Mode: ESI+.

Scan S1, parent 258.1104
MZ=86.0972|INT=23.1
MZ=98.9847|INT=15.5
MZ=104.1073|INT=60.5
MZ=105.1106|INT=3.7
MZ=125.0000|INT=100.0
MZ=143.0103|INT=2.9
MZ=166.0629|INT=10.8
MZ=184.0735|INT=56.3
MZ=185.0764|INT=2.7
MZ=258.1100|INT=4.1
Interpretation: The precursor loses C3H6O2 (methyl acetate or propionic acid) to 184.0735. Characteristic ions: 184.0735 phosphocholine head group, 104.1073 choline. Level 2: Glycero-3-phosphocholine | C8H20NO6P | [M+H]+ | C[N+](C)(C)CCOP(=O)([O-])OCC(O)CO Isomers are not excluded. (Glycerophospholipids). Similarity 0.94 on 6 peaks. RT 0.6 min.

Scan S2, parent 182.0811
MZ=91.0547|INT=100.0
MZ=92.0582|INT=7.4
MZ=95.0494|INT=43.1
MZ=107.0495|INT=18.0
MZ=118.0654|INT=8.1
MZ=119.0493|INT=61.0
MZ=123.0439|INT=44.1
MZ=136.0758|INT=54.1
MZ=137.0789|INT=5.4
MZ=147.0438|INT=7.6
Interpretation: Assigned ions: 136.0758 C8H10NO+, 119.0493 C8H7O+, 91.0547 C7H7+. Tyrosine, C9H11NO3, [M+H]+, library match (level 2). SMILES NC(Cc1ccc(O)cc1)C(=O)O Isomers are not excluded. Compound class: Organic acids and derivatives / Carboxylic acids and derivatives. RT 0.6 min.

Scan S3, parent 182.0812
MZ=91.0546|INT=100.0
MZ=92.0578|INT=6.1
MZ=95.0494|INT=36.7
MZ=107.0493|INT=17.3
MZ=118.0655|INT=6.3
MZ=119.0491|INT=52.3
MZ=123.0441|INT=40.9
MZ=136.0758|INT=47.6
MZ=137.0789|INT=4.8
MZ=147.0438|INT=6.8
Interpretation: Losses: CH2O2 (formic acid (or H2O + CO)) to 136.0758. Marker ions: 136.0758 tyrosine immonium, 91.0546 benzyl/tropylium. [M+H]+, C9H11NO3, NC(Cc1ccc(O)cc1)C(=O)O, Tyrosine [level 2]. Compound class: Carboxylic acids and derivatives. RT 0.7 min.

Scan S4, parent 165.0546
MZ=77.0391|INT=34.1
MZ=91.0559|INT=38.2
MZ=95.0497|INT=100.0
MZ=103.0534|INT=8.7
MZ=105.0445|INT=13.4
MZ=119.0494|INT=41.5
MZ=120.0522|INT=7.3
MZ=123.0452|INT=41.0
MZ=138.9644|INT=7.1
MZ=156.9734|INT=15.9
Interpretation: The ion is C9H9O3+. Another ion of the same compound would help confirm this. RT 0.7 min.

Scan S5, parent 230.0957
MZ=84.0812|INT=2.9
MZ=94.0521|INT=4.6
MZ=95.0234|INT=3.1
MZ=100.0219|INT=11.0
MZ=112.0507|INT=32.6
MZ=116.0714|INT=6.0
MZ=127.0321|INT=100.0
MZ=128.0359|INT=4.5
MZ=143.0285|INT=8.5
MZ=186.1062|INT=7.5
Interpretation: Peaks explained: 186.1062 C8H16N3S+, 127.0321 C5H7N2S+, 100.0219 C4H6NS+. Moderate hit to Ergothioneine, [O-]C(=O)C(Cc1c[nH]c(=S)[nH]1)[N+](C)(C)C; C9H15N3O2S as [M+H]+. The formula is firmer than the structure. Compound class: Organic acids and derivatives > Carboxylic acids and derivatives. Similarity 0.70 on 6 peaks. RT 0.7 min.

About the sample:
Organism: Kyphosus vaigiensis
Instrument: maXis
Preparation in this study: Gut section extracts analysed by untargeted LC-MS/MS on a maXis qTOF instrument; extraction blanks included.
Study design: Untargeted metabolomics of gut sections from Kyphosus fish fed monodiets of seaweeds (Sargassum, Gracilaria or a mixture) in captivity, compared with wild-caught fish. The design compares diets and gut sections.
Material: gut (foregut or midgut)
Setting: farmed
Treatment: mixed Sargassum and Gracilaria diet
Project: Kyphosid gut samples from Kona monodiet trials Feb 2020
Keywords: fish, seaweed, digestion, metabolomics
